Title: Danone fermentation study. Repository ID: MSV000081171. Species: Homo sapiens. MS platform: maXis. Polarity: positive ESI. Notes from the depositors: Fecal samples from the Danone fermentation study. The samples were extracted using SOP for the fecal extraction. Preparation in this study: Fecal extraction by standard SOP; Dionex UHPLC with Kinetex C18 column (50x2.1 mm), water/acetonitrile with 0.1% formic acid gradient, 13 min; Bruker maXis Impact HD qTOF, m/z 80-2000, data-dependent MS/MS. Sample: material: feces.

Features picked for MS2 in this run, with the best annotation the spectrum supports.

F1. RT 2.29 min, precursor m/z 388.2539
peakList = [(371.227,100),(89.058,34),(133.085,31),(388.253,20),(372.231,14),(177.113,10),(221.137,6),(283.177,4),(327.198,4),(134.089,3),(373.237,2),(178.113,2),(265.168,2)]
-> Best structure, with high confidence: Octaethylene glycol, OCCOCCOCCOCCOCCOCCOCCOCCO (C16H34O9, [M+NH4]+). Likely class: Organooxygen compounds.
Annotated peaks: 388.253 precursor; 371.227 C16H35O9+ (loss of NH3); 133.085 C6H13O3+ (piece *CCOCCOCCO); 89.058 C4H9O2+ (piece *CCOCCO)
Ranked candidates for C16H34O9 [M+NH4]+: Octaethylene glycol, OCCOCCOCCOCCOCCOCCOCCOCCO (91%); not listed (9%)

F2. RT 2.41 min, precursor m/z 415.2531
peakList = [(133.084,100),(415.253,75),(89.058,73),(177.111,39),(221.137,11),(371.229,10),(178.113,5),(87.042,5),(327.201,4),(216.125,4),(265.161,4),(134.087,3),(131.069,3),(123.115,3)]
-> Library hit: Nonaethylene glycol; C18H38O10; [M+H]+; C(COCCOCCOCCO)OCCOCCOCCOCCOCCO. Class: Organic oxygen compounds > Organooxygen compounds.
Annotated peaks: 415.253 precursor; 327.201 C14H31O8+ (piece *OCCOCCOCCOCCOCCOCCOCCO); 221.137 C10H21O5+ (piece *CCOCCOCCOCCOCCO); 177.111 C8H17O4+ (piece *CCOCCOCCOCCO); 133.084 C6H13O3+ (piece *CCOCCOCCO); 131.069 C6H11O3+

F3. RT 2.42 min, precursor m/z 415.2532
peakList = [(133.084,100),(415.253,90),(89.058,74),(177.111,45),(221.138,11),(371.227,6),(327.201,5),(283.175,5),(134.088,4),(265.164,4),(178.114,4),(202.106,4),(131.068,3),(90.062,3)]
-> Level 2: Nonaethylene glycol | C18H38O10 | [M+H]+ | OCCOCCOCCOCCOCCOCCOCCOCCOCCO. Compound class: Organooxygen compounds.
Annotated peaks: 415.253 precursor; 371.227 C16H35O9+ (loss of C2H4O); 327.201 C14H31O8+ (piece *OCCOCCOCCOCCOCCOCCOCCO); 283.175 C12H27O7+ (piece *OCCOCCOCCOCCOCCOCCO); 265.164 C12H25O6+ (piece *CCOCCOCCOCCOCCOCCO); 221.138 C10H21O5+ (piece *CCOCCOCCOCCOCCO); 177.111 C8H17O4+ (piece *CCOCCOCCOCCO); 133.084 C6H13O3+ (piece *CCOCCOCCO); 131.068 C6H11O3+; 89.058 C4H9O2+ (piece *CCOCCO)

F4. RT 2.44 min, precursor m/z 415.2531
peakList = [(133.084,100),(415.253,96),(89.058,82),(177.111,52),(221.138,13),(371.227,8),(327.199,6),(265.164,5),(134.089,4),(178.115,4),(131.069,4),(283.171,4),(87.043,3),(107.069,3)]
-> Level 2: Nonaethylene glycol | C18H38O10 | [M+H]+ | O(CCOCCOCCO)CCOCCOCCOCCOCCOCCO. Compound class: Organic oxygen compounds > Organooxygen compounds.
Annotated peaks: 415.253 precursor; 371.227 C16H35O9+ (loss of C2H4O); 327.199 C14H31O8+ (piece *OCCOCCOCCOCCOCCOCCOCCO); 265.164 C12H25O6+ (piece *CCOCCOCCOCCOCCOCCO); 221.138 C10H21O5+ (piece *CCOCCOCCOCCOCCO); 177.111 C8H17O4+ (piece *CCOCCOCCOCCO); 133.084 C6H13O3+ (piece *CCOCCOCCO); 131.069 C6H11O3+; 107.069 C4H11O3+ (piece *OCCOCCO); 89.058 C4H9O2+ (piece *CCOCCO); 87.043 C4H7O2+

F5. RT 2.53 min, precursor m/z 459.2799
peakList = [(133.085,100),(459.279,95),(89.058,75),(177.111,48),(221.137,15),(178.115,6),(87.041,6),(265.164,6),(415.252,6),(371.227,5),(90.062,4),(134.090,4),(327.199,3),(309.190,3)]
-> Level 2: decaethylene glycol | C20H42O11 | [M+H]+ | C(COCCOCCOCCOCCOCCOCCOCCO)OCCOCCO. Compound class: Organooxygen compounds.
Annotated peaks: 459.279 precursor; 415.252 C18H39O10+ (loss of C2H4O); 371.227 C16H35O9+ (piece *OCCOCCOCCOCCOCCOCCOCCOCCO); 327.199 C14H31O8+ (piece *OCCOCCOCCOCCOCCOCCOCCO); 309.190 C14H29O7+ (piece *CCOCCOCCOCCOCCOCCOCCO); 265.164 C12H25O6+ (piece *CCOCCOCCOCCOCCOCCO); 221.137 C10H21O5+ (piece *CCOCCOCCOCCOCCO); 177.111 C8H17O4+ (piece *CCOCCOCCOCCO); 133.085 C6H13O3+ (piece *CCOCCOCCO); 89.058 C4H9O2+ (piece *CCOCCO)

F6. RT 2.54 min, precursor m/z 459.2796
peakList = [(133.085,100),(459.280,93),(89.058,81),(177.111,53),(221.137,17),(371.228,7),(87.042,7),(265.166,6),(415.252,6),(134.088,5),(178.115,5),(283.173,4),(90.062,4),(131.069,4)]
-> C20H42O11, seen as [M+H]+. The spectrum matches decaethylene glycol, OCCOCCOCCOCCOCCOCCOCCOCCOCCOCCO (MSI level 2). Compound class: Organic oxygen compounds > Organooxygen compounds.
Annotated peaks: 459.280 precursor; 415.252 C18H39O10+ (loss of C2H4O); 283.173 C12H27O7+ (piece *OCCOCCOCCOCCOCCOCCO); 221.137 C10H21O5+ (piece *CCOCCOCCOCCOCCO); 177.111 C8H17O4+ (piece *CCOCCOCCOCCO); 133.085 C6H13O3+ (piece *CCOCCOCCO); 131.069 C6H11O3+

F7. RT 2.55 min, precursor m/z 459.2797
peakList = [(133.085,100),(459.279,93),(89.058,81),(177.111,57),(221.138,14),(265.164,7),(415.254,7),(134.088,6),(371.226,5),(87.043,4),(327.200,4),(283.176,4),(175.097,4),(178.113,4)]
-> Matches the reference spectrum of decaethylene glycol. Formula C20H42O11, ion [M+H]+, structure OCCOCCOCCOCCOCCOCCOCCOCCOCCOCCO. Belongs to Organic oxygen compounds / Organooxygen compounds.
Annotated peaks: 459.279 precursor; 371.226 C16H35O9+ (piece *OCCOCCOCCOCCOCCOCCOCCOCCO); 327.200 C14H31O8+ (piece *OCCOCCOCCOCCOCCOCCOCCO); 265.164 C12H25O6+ (piece *CCOCCOCCOCCOCCOCCO); 221.138 C10H21O5+ (piece *CCOCCOCCOCCOCCO); 177.111 C8H17O4+ (piece *CCOCCOCCOCCO); 133.085 C6H13O3+ (piece *CCOCCOCCO); 89.058 C4H9O2+ (piece *CCOCCO); 87.043 C4H7O2+

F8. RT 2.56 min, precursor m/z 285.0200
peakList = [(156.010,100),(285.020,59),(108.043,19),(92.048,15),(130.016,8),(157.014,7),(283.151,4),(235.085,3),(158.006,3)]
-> [M+H]+, C10H9ClN4O2S, Nc1ccc(S(=O)(=O)Nc2ccc(Cl)nn2)cc1, Sulfachloropyridazine [level 2] Alternative with the same formula: Sulfaclozine (Nc1ccc(S(=O)(=O)Nc2cncc(Cl)n2)cc1). Class: Benzenoids / Benzene and substituted derivatives.
Annotated peaks: 285.020 precursor; 156.010 C6H6NO2S+ (loss of C4H4ClN3); 130.016 C4H5ClN3+ (loss of C6H5NO2S); 108.043 C4H4N4+•

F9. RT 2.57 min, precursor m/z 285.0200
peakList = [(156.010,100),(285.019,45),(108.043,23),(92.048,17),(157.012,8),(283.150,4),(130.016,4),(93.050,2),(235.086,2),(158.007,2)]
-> C10H9ClN4O2S, seen as [M+H]+. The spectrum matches Sulfachloropyridazine, O=S(=O)(Nc1ccc(Cl)nn1)c1ccc(N)cc1 (MSI level 2). The spectrum does not separate it from Sulfaclozine (Nc1ccc(S(=O)(=O)Nc2cncc(Cl)n2)cc1). (Benzenoids > Benzene and substituted derivatives).
Annotated peaks: 285.019 precursor; 156.010 C6H6NO2S+ (loss of C4H4ClN3); 130.016 C4H5ClN3+ (loss of C6H5NO2S); 108.043 C6H6NO+ (loss of C4H4ClN3OS)

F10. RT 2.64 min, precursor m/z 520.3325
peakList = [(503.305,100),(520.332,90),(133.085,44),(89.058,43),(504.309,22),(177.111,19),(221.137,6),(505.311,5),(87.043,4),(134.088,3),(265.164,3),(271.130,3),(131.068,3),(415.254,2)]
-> Formula C22H46O12, ion [M+NH4]+. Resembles undecaethylene glycol (OCCOCCOCCOCCOCCOCCOCCOCCOCCOCCOCCO) but not peak for peak; possibly an isomer. Compound class: Organic oxygen compounds > Organooxygen compounds.
Annotated peaks: 520.332 precursor; 503.305 C22H47O12+ (loss of NH3); 271.130 C17H19O3+; 221.137 C10H21O5+; 177.111 C8H17O4+; 133.085 C6H13O3+; 89.058 C4H9O2+; 87.043 C4H7O2+

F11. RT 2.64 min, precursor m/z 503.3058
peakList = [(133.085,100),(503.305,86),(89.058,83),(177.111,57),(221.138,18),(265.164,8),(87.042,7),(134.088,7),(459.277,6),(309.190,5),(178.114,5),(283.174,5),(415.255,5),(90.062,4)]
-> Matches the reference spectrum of undecaethylene glycol. Formula C22H46O12, ion [M+H]+, structure OCCOCCOCCOCCOCCOCCOCCOCCOCCOCCOCCO. Compound class: Organic oxygen compounds / Organooxygen compounds. May be an in-source fragment of F10.
Annotated peaks: 503.305 precursor; 283.174 C12H27O7+ (piece *OCCOCCOCCOCCOCCOCCO); 265.164 C12H25O6+ (piece *CCOCCOCCOCCOCCOCCO); 221.138 C10H21O5+ (piece *CCOCCOCCOCCOCCO); 177.111 C8H17O4+ (piece *CCOCCOCCOCCO); 133.085 C6H13O3+ (piece *CCOCCOCCO); 89.058 C4H9O2+ (piece *CCOCCO)

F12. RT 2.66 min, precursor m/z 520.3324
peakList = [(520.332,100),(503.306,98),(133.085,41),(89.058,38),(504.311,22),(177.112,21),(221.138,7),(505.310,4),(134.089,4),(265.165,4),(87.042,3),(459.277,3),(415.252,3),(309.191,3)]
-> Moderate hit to undecaethylene glycol, C(COCCOCCOCCOCCOCCOCCOCCOCCO)OCCOCCO; C22H46O12 as [M+NH4]+. The formula is firmer than the structure. (Organic oxygen compounds > Organooxygen compounds).
Annotated peaks: 520.332 precursor; 503.306 C22H47O12+ (loss of NH3); 221.138 C10H21O5+; 177.112 C8H17O4+; 133.085 C6H13O3+; 89.058 C4H9O2+

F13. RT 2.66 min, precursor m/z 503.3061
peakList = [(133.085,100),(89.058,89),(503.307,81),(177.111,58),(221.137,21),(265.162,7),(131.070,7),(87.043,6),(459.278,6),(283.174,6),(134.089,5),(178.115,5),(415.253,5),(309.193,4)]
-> undecaethylene glycol, C22H46O12, [M+H]+, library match (level 2). SMILES OCCOCCOCCOCCOCCOCCOCCOCCOCCOCCOCCO Isomers are not excluded. (Organic oxygen compounds / Organooxygen compounds) Co-elutes with F10, which gives this ion as a fragment: possibly formed in the source.
Annotated peaks: 503.307 precursor; 283.174 C12H27O7+ (piece *OCCOCCOCCOCCOCCOCCO); 265.162 C12H25O6+ (piece *CCOCCOCCOCCOCCOCCO); 221.137 C10H21O5+ (piece *CCOCCOCCOCCOCCO); 177.111 C8H17O4+ (piece *CCOCCOCCOCCO); 133.085 C6H13O3+ (piece *CCOCCOCCO); 131.070 C6H11O3+; 89.058 C4H9O2+ (piece *CCOCCO); 87.043 C4H7O2+

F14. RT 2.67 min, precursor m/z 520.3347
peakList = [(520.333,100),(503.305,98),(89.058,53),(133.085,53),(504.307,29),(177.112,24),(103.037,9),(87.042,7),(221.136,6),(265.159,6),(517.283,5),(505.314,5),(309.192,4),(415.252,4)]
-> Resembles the [M+NH4]+ spectrum of dodecaethylene glycol (OCCOCCOCCOCCOCCOCCOCCOCCOCCOCCOCCOCCO, m/z 564.3590); the precursor differs by -C2H4O. So [M+NH4]+ of C22H46O12. Treat the relationship as a lead only.
Annotated peaks: 520.333 precursor; 503.305 C22H47O12+ (loss of NH3); 221.136 C10H21O5+; 177.112 C8H17O4+; 133.085 C6H13O3+; 89.058 C4H9O2+

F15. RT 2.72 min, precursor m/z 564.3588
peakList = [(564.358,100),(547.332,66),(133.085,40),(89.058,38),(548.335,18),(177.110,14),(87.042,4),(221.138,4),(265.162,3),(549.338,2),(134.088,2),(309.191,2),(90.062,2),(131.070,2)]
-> Best structure, with high confidence: dodecaethylene glycol, OCCOCCOCCOCCOCCOCCOCCOCCOCCOCCOCCOCCO (C24H50O13, [M+NH4]+). Likely class: Organooxygen compounds.
Annotated peaks: 564.358 precursor; 547.332 C24H51O13+ (loss of NH3); 265.162 C12H25O6+ (piece *CCOCCOCCOCCOCCOCCO); 221.138 C10H21O5+ (piece *CCOCCOCCOCCOCCO); 177.110 C8H17O4+ (piece *CCOCCOCCOCCO); 133.085 C6H13O3+ (piece *CCOCCOCCO)
Ranked candidates for C24H50O13 [M+NH4]+: dodecaethylene glycol, OCCOCCOCCOCCOCCOCCOCCOCCOCCOCCOCCOCCO (97%); not listed (3%)

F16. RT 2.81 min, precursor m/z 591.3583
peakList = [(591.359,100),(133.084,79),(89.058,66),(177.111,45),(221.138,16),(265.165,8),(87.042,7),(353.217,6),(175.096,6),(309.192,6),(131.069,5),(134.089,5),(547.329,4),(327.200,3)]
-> C26H54O14, [M+H]+: HO-PEG13-OH or an isomer (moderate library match). OCCOCCOCCOCCOCCOCCOCCOCCOCCOCCOCCOCCOCCO.
Annotated peaks: 591.359 precursor; 221.138 C10H21O5+; 177.111 C8H17O4+; 175.096 C8H15O4+; 133.084 C6H13O3+; 131.069 C6H11O3+; 89.058 C4H9O2+

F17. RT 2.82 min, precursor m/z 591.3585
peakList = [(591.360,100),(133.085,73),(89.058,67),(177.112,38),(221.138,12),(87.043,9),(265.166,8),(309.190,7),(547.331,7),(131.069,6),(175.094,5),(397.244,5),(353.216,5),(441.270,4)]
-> [M+H]+ of C26H54O14. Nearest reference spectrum HO-PEG13-OH, C(COCCOCCOCCOCCOCCOCCOCCOCCOCCOCCOCCO)OCCO; the fit is partial, so an isomer is as likely.
Annotated peaks: 591.360 precursor; 221.138 C10H21O5+; 177.112 C8H17O4+; 133.085 C6H13O3+; 131.069 C6H11O3+; 89.058 C4H9O2+; 87.043 C4H7O2+

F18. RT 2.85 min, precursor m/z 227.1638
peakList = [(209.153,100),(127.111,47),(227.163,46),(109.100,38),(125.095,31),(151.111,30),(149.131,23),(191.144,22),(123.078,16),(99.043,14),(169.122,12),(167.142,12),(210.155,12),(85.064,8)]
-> Ion formula C13H23O3+; adduct and structure open.
Annotated peaks: 227.163 precursor; 209.153 C13H21O2+ (loss of H2O); 169.122 C10H17O2+ (loss of C3H6O); 167.142 C11H19O+ (loss of C2H4O2); 151.111 C10H15O+ (loss of C3H8O2); 149.131 C11H17+ (loss of C2H6O3); 127.111 C8H15O+ (loss of C5H8O2); 125.095 C8H13O+ (loss of C5H10O2); 109.100 C8H13+ (loss of C5H10O3); 99.043 C5H7O2+ (loss of C8H16O); 85.064 C5H9O+ (loss of C8H14O2)

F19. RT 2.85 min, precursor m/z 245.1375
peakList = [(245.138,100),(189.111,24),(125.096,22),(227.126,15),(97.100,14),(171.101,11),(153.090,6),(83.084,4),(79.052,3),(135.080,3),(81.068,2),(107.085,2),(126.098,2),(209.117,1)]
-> Ion formula C12H21O5+; adduct and structure open.
Annotated peaks: 245.138 precursor; 227.126 C12H19O4+ (loss of H2O); 209.117 C12H17O3+ (loss of 2 H2O); 189.111 C9H17O4+ (loss of C3H4O); 171.101 C9H15O3+ (loss of C3H6O2); 153.090 C9H13O2+ (loss of C3H8O3); 135.080 C9H11O+ (loss of C3H10O4); 125.096 C8H13O+ (loss of C4H8O4); 107.085 C8H11+ (loss of C4H10O5); 97.100 C7H13+ (loss of C5H8O5); 83.084 C6H11+ (loss of C6H10O5)

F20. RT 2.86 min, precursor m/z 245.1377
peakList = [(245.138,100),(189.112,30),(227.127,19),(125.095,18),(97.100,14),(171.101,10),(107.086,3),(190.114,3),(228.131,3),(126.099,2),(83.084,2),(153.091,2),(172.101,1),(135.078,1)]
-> Ion formula C12H21O5+; adduct and structure open.
Annotated peaks: 245.138 precursor; 227.127 C12H19O4+ (loss of H2O); 189.112 C9H17O4+ (loss of C3H4O); 171.101 C9H15O3+ (loss of C3H6O2); 125.095 C8H13O+ (loss of C4H8O4); 97.100 C7H13+ (loss of C5H8O5); 83.084 C6H11+ (loss of C6H10O5)

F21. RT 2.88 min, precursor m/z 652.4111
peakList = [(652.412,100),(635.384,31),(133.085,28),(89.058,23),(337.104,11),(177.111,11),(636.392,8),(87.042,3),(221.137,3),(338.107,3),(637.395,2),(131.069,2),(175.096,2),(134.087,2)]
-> Ion C28H62NO15+; neutral C28H58O15, RDBE 0; structure open.
Annotated peaks: 652.412 precursor; 635.384 C28H59O15+ (loss of NH3); 221.137 C10H21O5+; 177.111 C8H17O4+; 175.096 C8H15O4+; 133.085 C6H13O3+; 131.069 C6H11O3+; 89.058 C4H9O2+

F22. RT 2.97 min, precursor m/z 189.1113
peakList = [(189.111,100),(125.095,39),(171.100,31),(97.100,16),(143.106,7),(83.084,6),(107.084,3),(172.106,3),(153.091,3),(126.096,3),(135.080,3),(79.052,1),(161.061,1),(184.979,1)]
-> [M+H]+ of Azelaic acid (C9H16O4); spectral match. O=C(O)CCCCCCCC(=O)O. Class: Lipids and lipid-like molecules > Fatty Acyls.
Annotated peaks: 189.111 precursor; 171.100 C9H15O3+ (loss of H2O); 143.106 C8H15O2+ (loss of CH2O2); 135.080 C9H11O+ (loss of 3 H2O); 125.095 C8H13O+ (loss of CH2O2 + H2O); 97.100 C7H13+ (loss of C2H4O4)

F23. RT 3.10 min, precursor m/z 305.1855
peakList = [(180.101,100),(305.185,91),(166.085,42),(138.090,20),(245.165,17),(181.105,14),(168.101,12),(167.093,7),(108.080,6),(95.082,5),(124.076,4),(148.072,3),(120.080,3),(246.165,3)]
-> Ion formula C17H25N2O3+; adduct and structure open.
Annotated peaks: 305.185 precursor; 180.101 C10H14NO2+ (loss of C7H11NO); 168.101 C9H14NO2+ (loss of C8H11NO); 166.085 C9H12NO2+ (loss of C8H13NO); 138.090 C8H12NO+ (loss of C9H13NO2); 124.076 C7H10NO+ (loss of C10H15NO2); 108.080 C7H10N+ (loss of C10H15NO3)

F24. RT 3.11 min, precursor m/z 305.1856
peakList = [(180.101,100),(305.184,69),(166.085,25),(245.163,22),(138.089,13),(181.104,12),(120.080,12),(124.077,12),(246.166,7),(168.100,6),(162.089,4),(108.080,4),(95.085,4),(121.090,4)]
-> Ion formula C17H25N2O3+; adduct and structure open.
Annotated peaks: 305.184 precursor; 245.163 C15H21N2O+ (loss of C2H4O2); 180.101 C10H14NO2+ (loss of C7H11NO); 168.100 C9H14NO2+ (loss of C8H11NO); 166.085 C9H12NO2+ (loss of C8H13NO); 120.080 C8H10N+ (loss of C9H15NO3); 108.080 C7H10N+ (loss of C10H15NO3); 95.085 C7H11+

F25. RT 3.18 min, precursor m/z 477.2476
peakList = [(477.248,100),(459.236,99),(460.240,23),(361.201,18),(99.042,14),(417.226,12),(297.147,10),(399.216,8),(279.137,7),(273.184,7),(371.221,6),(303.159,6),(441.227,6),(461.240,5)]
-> Likely formula C26H36O8 ([M+H]+, ion C26H37O8+).
Annotated peaks: 477.248 precursor; 459.236 C26H35O7+ (loss of H2O); 417.226 C24H33O6+ (loss of C2H4O2); 399.216 C24H31O5+ (loss of C2H6O3); 371.221 C23H31O4+ (loss of C3H6O4); 361.201 C21H29O5+ (loss of C5H8O3); 303.159 C18H23O4+ (loss of C8H14O4); 297.147 C19H21O3+ (loss of C7H16O5); 273.184 C18H25O2+

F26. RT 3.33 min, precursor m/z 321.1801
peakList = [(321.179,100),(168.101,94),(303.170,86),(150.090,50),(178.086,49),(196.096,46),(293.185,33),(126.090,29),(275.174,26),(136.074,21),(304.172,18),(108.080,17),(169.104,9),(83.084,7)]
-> Likely formula C17H24N2O4 ([M+H]+, ion C17H25N2O4+).
Annotated peaks: 321.179 precursor; 303.170 C17H23N2O3+ (loss of H2O); 293.185 C16H25N2O3+ (loss of CO); 275.174 C16H23N2O2+ (loss of CH2O2); 196.096 C10H14NO3+ (loss of C7H11NO); 178.086 C10H12NO2+ (loss of C7H13NO2); 168.101 C9H14NO2+ (loss of C8H11NO2); 150.090 C9H12NO+ (loss of C8H13NO3); 136.074 C8H10NO+ (loss of C9H15NO3); 126.090 C7H12NO+ (loss of C10H13NO3); 108.080 C7H10N+

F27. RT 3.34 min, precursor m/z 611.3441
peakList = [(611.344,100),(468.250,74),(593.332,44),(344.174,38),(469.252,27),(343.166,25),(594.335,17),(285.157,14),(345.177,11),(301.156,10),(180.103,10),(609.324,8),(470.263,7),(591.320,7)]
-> Likely formula C33H46N4O7 ([M+H]+, ion C33H47N4O7+). Likely class: Tetrapyrroles and derivatives.
Annotated peaks: 611.344 precursor; 593.332 C33H45N4O6+ (loss of H2O); 470.263 C26H36N3O5+ (loss of C7H11NO2); 468.250 C31H34NO3+ (loss of C2H13N3O4); 344.174 C22H22N3O+; 301.156 C22H21O+; 285.157 C17H21N2O2+
Ranked candidates for C33H46N4O7 [M+H]+: CCC1C(C=C2NC(Cc3[nH]c(CC4NC(=O)C(C(C)O)=C4C)c(C)c3CCC(=O)O)=C(CCC(=O)O)C2C)NC(=O)C1C (6%); CC=C1C(O)NC(Cc2[nH]c(C=c3[nH]c(=C(O)C4NC(=O)C(C)C4CC)c(C)c3CCC(=O)O)c(CCC(=O)O)c2C)C1C (6%); not listed (88%)

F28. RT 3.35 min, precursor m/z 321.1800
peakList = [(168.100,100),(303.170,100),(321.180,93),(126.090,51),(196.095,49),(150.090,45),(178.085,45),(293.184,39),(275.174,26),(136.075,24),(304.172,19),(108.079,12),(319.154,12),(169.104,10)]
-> Likely formula C17H24N2O4 ([M+H]+, ion C17H25N2O4+).
Annotated peaks: 321.180 precursor; 303.170 C17H23N2O3+ (loss of H2O); 293.184 C16H25N2O3+ (loss of CO); 275.174 C16H23N2O2+ (loss of CH2O2); 196.095 C10H14NO3+ (loss of C7H11NO); 178.085 C10H12NO2+ (loss of C7H13NO2); 168.100 C9H14NO2+ (loss of C8H11NO2); 150.090 C9H12NO+ (loss of C8H13NO3); 136.075 C8H10NO+ (loss of C9H15NO3); 126.090 C7H12NO+ (loss of C10H13NO3); 108.079 C7H10N+

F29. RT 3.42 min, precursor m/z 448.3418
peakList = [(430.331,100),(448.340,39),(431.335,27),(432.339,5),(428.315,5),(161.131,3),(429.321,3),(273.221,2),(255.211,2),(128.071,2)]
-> Ion formula C27H46NO4+; adduct and structure open. Likely class: Steroids and steroid derivatives.
Annotated peaks: 448.340 precursor; 430.331 C27H44NO3+ (loss of H2O)

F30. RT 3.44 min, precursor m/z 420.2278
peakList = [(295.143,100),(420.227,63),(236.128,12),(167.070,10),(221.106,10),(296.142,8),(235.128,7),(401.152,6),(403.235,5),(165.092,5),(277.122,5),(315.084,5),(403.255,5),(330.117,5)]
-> Likely formula C25H29N3O3 ([M+H]+, ion C25H30N3O3+).
Annotated peaks: 420.227 precursor; 296.142 C22H18N+ (loss of C3H12N2O3); 295.143 C18H19N2O2+ (loss of C7H11NO); 236.128 C16H16N2+•; 221.106 C15H13N2+ (loss of C10H17NO3); 167.070 C9H11O3+

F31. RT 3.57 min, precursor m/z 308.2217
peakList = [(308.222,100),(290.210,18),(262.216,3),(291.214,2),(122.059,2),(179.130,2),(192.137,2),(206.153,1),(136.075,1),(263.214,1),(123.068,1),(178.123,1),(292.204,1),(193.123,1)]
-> Likely formula C18H29NO3 ([M+H]+, ion C18H30NO3+). Likely class: Pyridines and derivatives.
Annotated peaks: 308.222 precursor; 290.210 C18H28NO2+ (loss of H2O); 262.216 C17H28NO+ (loss of CH2O2); 206.153 C13H20NO+ (loss of C5H10O2); 192.137 C12H18NO+ (loss of C6H12O2); 179.130 C11H17NO+•; 136.075 C8H10NO+ (loss of C10H20O2); 122.059 C7H8NO+ (loss of C11H22O2)

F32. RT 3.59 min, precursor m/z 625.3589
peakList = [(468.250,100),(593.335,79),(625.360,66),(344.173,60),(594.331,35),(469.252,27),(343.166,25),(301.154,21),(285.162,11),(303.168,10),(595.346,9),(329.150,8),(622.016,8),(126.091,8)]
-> Likely formula C34H48N4O7 ([M+H]+, ion C34H49N4O7+). Likely class: Tetrapyrroles and derivatives.
Annotated peaks: 625.360 precursor; 595.346 C33H47N4O6+ (loss of CH2O); 468.250 C31H34NO3+ (loss of C3H15N3O4); 344.173 C22H22N3O+; 343.166 C24H23O2+; 303.168 C17H23N2O3+; 301.154 C17H21N2O3+; 126.091 C7H12NO+

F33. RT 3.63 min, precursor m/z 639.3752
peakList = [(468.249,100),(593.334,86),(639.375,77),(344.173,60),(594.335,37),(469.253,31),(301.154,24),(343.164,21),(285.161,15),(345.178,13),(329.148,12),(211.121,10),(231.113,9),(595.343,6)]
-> Likely formula C35H50N4O7 ([M+H]+, ion C35H51N4O7+). Likely class: Tetrapyrroles and derivatives.
Annotated peaks: 639.375 precursor; 595.343 C33H47N4O6+ (loss of C2H4O); 468.249 C26H34N3O5+ (loss of C9H17NO2); 344.173 C22H22N3O+; 343.164 C19H23N2O4+; 329.148 C18H21N2O4+; 301.154 C17H21N2O3+; 285.161 C22H21+; 211.121 C14H15N2+
